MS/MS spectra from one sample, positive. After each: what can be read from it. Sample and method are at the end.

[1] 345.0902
mz[228.0477]=100 "C13H10NOS+",
mz[229.0519]=7,
mz[256.0418]=3,
mz[274.0537]=21 "C14H12NO3S+ loss of C3H5NO",
mz[345.0914]=15 "C17H17N2O4S+ (precursor)"
Result: C17H17N2O4S+ fits the precursor and fragments; [M+H]+ of C17H16N2O4S. Structure not assigned. tR 4.4 min.

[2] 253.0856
mz[71.9910]=2,
mz[87.0982]=3,
mz[105.0329]=3,
mz[115.0799]=3,
mz[148.1800]=3,
mz[183.0814]=3,
mz[211.0753]=100 "C14H11O2+ loss of C2H2O",
mz[253.0858]=70 "C16H13O3+ (precursor)"
Result: The ion is C16H13O3+. Estimated probability 0.96. tR 3.9 min.
Chance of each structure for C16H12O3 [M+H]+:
  (2-phenyl-1-benzofuran-6-yl) acetate, CC(=O)Oc1ccc2cc(-c3ccccc3)oc2c1, p=0.11
  (3-phenyl-1-benzofuran-5-yl) acetate, CC(=O)Oc1ccc2occ(-c3ccccc3)c2c1, p=0.06
  none of these, p=0.83

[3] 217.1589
mz[95.0859]=7 "C7H11+",
mz[105.0697]=6 "C8H9+",
mz[119.0856]=14 "C9H11+ loss of C6H10O",
mz[121.1014]=9 "C9H13+ loss of C6H8O",
mz[124.1261]=6,
mz[133.1014]=7 "C10H13+ loss of C5H8O",
mz[147.1165]=10 "C11H15+ loss of C4H6O",
mz[157.1021]=10 "C12H13+ loss of C3H8O",
mz[159.1169]=8 "C12H15+ loss of C3H6O",
mz[171.1176]=7 "C13H15+ loss of C2H6O",
mz[173.1326]=7 "C13H17+ loss of C2H4O",
mz[189.1281]=9 "C13H17O+ loss of C2H4",
mz[199.1482]=13 "C15H19+ loss of H2O",
mz[217.1594]=100 "C15H21O+ (precursor)"
Result: The ion is C15H21O+. Likely class: Prenol lipids. Estimated probability 1.00. tR 4.6 min.

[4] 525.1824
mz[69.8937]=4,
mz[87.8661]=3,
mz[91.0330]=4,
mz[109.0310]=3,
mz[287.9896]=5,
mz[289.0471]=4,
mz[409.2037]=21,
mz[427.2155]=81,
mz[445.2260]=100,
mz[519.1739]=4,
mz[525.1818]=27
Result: No annotation. tR 4.2 min.

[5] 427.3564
mz[81.0700]=57 "C6H9+",
mz[93.0702]=27 "C7H9+",
mz[95.0856]=100 "C7H11+",
mz[107.0855]=47 "C8H11+",
mz[109.1013]=80 "C8H13+",
mz[119.0858]=32 "C9H11+",
mz[121.1012]=67 "C9H13+",
mz[123.1170]=38 "C9H15+",
mz[133.1017]=31 "C10H13+",
mz[135.1168]=42 "C10H15+",
mz[149.1327]=30 "C11H17+",
mz[151.0755]=86,
mz[159.1175]=26 "C12H15+",
mz[161.1332]=31 "C12H17+",
mz[175.1489]=35 "C13H19+",
mz[177.1645]=28 "C13H21+",
mz[187.1485]=32 "C14H19+",
mz[189.1646]=35 "C14H21+",
mz[201.1647]=26 "C15H21+",
mz[203.1791]=45 "C15H23+",
mz[409.3496]=39,
mz[427.3587]=95 "C29H47O2+ (precursor)"
Result: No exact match. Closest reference: Protopanaxadiol, CC(C)=CCCC(C)(O)C1CCC2(C)C1C(O)CC1C3(C)CCC(O)C(C)(C)C3CCC12C ([M+H-2H2O]+ 425.3778), shifted by +1.9793 (+O -CH2). 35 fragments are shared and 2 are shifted. That gives C29H47O2+. Treat the relationship as a lead only. tR 7.0 min.

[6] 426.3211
mz[93.0699]=7 "C7H9+",
mz[95.0856]=11 "C7H11+",
mz[105.0699]=7 "C8H9+",
mz[107.0855]=10 "C8H11+",
mz[109.1012]=11 "C8H13+",
mz[121.1012]=11 "C9H13+",
mz[133.1011]=8 "C10H13+",
mz[135.1169]=9 "C10H15+",
mz[145.1012]=11 "C11H13+",
mz[147.1166]=11 "C11H15+",
mz[159.1167]=21 "C12H15+",
mz[161.1324]=18 "C12H17+",
mz[173.1325]=12 "C13H17+",
mz[175.1481]=8 "C13H19+",
mz[185.1329]=7 "C14H17+",
mz[187.1483]=9 "C14H19+",
mz[207.1382]=7 "C13H19O2+",
mz[319.2421]=12,
mz[337.2523]=27 "C24H33O+ loss of H11NO4",
mz[355.2634]=100 "C24H35O2+ loss of H9NO3",
mz[356.2669]=11,
mz[373.2742]=38 "C24H37O3+ loss of 2 H2O + NH3"
Result: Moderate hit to cholic acid, CC(CCC(=O)O)C1CCC2C3C(O)CC4CC(O)CCC4(C)C3CC(O)C12C; C24H40O5 as [M+NH4]+. The formula is firmer than the structure. Class: Steroids and steroid derivatives. tR 4.5 min.

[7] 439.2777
mz[55.9509]=2,
mz[58.9692]=2,
mz[99.1113]=3,
mz[128.0322]=22 "C3H7NNaO3+",
mz[331.7023]=3,
mz[352.2471]=23,
mz[390.1562]=3,
mz[421.2669]=6 "C21H38N2NaO5+ loss of H2O",
mz[439.2774]=100 "C21H40N2NaO6+ (precursor)"
Result: Ion C21H40N2NaO6+, likely [M+Na]+ of C21H40N2O6; structure open. Likely class: Carboxylic acids and derivatives. Estimated probability 0.96. tR 6.0 min.
Chance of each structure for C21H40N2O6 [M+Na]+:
  CCCCCCCCCCCCCC(O)CC(=O)NCC(=O)NC(CO)C(=O)O (in silico), p=0.07
  CC(C)CCCCCCCCCCC(O)CC(=O)NCC(=O)NC(CO)C(=O)O (in silico), p=0.05
  none of these, p=0.88

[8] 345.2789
mz[55.0548]=10 "C4H7+",
mz[67.0545]=40 "C5H7+",
mz[81.0699]=44 "C6H9+",
mz[83.0856]=9 "C6H11+",
mz[93.0700]=30 "C7H9+",
mz[95.0855]=50 "C7H11+",
mz[107.0856]=61 "C8H11+",
mz[109.1011]=24 "C8H13+",
mz[121.1012]=56 "C9H13+",
mz[135.1169]=100 "C10H15+",
mz[147.1172]=10 "C11H15+",
mz[149.1326]=52 "C11H17+",
mz[153.0912]=9 "C9H13O2+",
mz[161.1326]=10 "C12H17+",
mz[163.1483]=27 "C12H19+",
mz[181.1229]=11 "C11H17O2+",
mz[189.1636]=12 "C14H21+",
mz[203.1795]=28 "C15H23+",
mz[231.1747]=10 "C16H23O+",
mz[235.1695]=49 "C15H23O2+",
mz[249.1849]=47 "C16H25O2+ loss of C7H12",
mz[345.2787]=58 "C23H37O2+ (precursor)"
Result: The ion is C23H37O2+. Likely class: Steroids and steroid derivatives. Estimated probability 0.99. tR 4.6 min.
Chance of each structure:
  CC(CCC(=O)O)C1CCC2C1CCC1C2CCC2CC(O)CCC21C as [M+H-H2O]+, p=0.13
  CC(CCC(=O)O)C1CCC2C3CCC4CC(O)CCC4C3CCC12C as [M+H-H2O]+, p=0.09
  Cardanolide, CC12CCCCC1CCC1C2CCC2(C)C(C3COC(=O)C3)CCC12 as [M+H]+, p=0.03
  none of these, p=0.75

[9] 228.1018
mz[67.9196]=5,
mz[91.9115]=6,
mz[157.1009]=6 "C12H13+ loss of C2HNO2",
mz[165.0702]=5 "C13H9+ loss of CH5NO2",
mz[182.0965]=100 "C13H12N+ loss of CH2O2",
mz[228.1019]=95 "C14H14NO2+ (precursor)"
Result: Ion C14H14NO2+, likely [M+H]+ of C14H13NO2; structure open. Estimated probability 0.91. tR 3.7 min.

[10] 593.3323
mz[55.0548]=5 "C4H7+",
mz[81.0700]=6 "C6H9+",
mz[83.0858]=8 "C6H11+",
mz[108.0811]=2,
mz[124.0759]=10 "C7H10NO+",
mz[126.0912]=7 "C7H12NO+",
mz[152.0711]=5 "C8H10NO2+",
mz[166.0863]=27 "C9H12NO2+",
mz[178.0859]=3,
mz[180.1014]=13 "C10H14NO2+",
mz[285.1598]=5 "C17H21N2O2+",
mz[301.1539]=3,
mz[343.1646]=10 "C19H23N2O4+",
mz[344.1704]=21 "C14H24N4O6+•",
mz[345.1805]=100 "C19H25N2O4+",
mz[346.1839]=8,
mz[468.2491]=45 "C26H34N3O5+",
mz[469.2505]=5,
mz[470.2632]=16,
mz[593.3314]=30 "C33H45N4O6+ (precursor)"
Result: Ion C33H45N4O6+, likely [M+H]+ of C33H44N4O6; structure open. Likely class: Tetrapyrroles and derivatives. Estimated probability 0.99. tR 3.8 min.
Chance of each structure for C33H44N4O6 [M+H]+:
  Urobilinogen, CCC1=C(C)C(Cc2[nH]c(Cc3[nH]c(CC4NC(=O)C(C)=C4CC)c(C)c3CCC(=O)O)c(CCC(=O)O)c2C)NC1=O, p=0.53
  none of these, p=0.47

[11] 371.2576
mz[81.0699]=13 "C6H9+",
mz[93.0701]=6 "C7H9+",
mz[95.0856]=22 "C7H11+",
mz[105.0700]=8 "C8H9+",
mz[107.0853]=19 "C8H11+",
mz[121.1009]=8 "C9H13+",
mz[123.0804]=19,
mz[143.0858]=8 "C11H11+",
mz[145.1010]=7 "C11H13+",
mz[157.1014]=16 "C12H13+",
mz[159.1172]=19 "C12H15+",
mz[183.1176]=8 "C14H15+",
mz[185.1320]=7 "C14H17+",
mz[197.1320]=6 "C15H17+",
mz[199.1479]=7 "C15H19+",
mz[211.1488]=21 "C16H19+",
mz[225.1636]=7 "C17H21+",
mz[311.1997]=6,
mz[317.2257]=7 "C24H29+ loss of 3 H2O",
mz[335.2351]=28,
mz[353.2475]=100 "C24H33O2+ loss of H2O",
mz[354.2520]=7
Result: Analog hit: Hyodeoxycholic acid | CC(CCC(=O)O)C1CCC2C3CC(O)C4CC(O)CCC4(C)C3CCC12C | [M+H-H2O]+ | delta -4.0313 | -H4. (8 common, 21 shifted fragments) Ion formula C24H35O3+. The link is tentative. tR 3.6 min.

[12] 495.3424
mz[75.0506]=6,
mz[82.0655]=7 "C5H8N+",
mz[84.0809]=100 "C5H10N+",
mz[100.1122]=12 "C6H14N+",
mz[104.1071]=12 "C5H14NO+",
mz[128.0708]=49 "C6H10NO2+",
mz[128.1066]=33 "C7H14NO+",
mz[130.0861]=16 "C6H12NO2+",
mz[144.9649]=7,
mz[166.1596]=43 "C11H20N+",
mz[183.1858]=27 "C11H23N2+",
mz[210.1485]=8 "C12H20NO2+",
mz[255.1709]=73 "C13H23N2O3+",
mz[350.0087]=7,
mz[432.3125]=29 "C26H42NO4+ loss of CH5NO2",
mz[477.3327]=13 "C27H45N2O5+ loss of H2O"
Result: The ion is C27H47N2O6+. Likely class: Carboxylic acids and derivatives. Estimated probability 0.93. tR 5.1 min.

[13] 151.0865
mz[68.0499]=16 "C4H6N+ loss of C4H5NO",
mz[69.0454]=3 "C3H5N2+ loss of C5H6O",
mz[82.0653]=5 "C5H8N+ loss of C3H3NO",
mz[100.0510]=3,
mz[109.0762]=8 "C6H9N2+ loss of C2H2O",
mz[110.0599]=16 "C6H8NO+ loss of C2H3N",
mz[110.0713]=5,
mz[123.0915]=3 "C7H11N2+ loss of CO",
mz[133.0749]=4,
mz[151.0866]=100 "C8H11N2O+ (precursor)"
Result: The ion is C8H11N2O+. Estimated probability 1.00. tR 11.7 min.

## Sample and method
Species: Mus musculus
Instrument: Q Exactive
Method: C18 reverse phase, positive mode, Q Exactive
Strain: C57BL/6N
Treatment: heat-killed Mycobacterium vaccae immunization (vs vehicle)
Material: feces
Setting: normal light:dark cycle
Time: day 48
Social defeat: SHC
Latitude and longitude as deposited: 40.10 N, 107.25 W
Data set: ONR Primary - Stool
Accession: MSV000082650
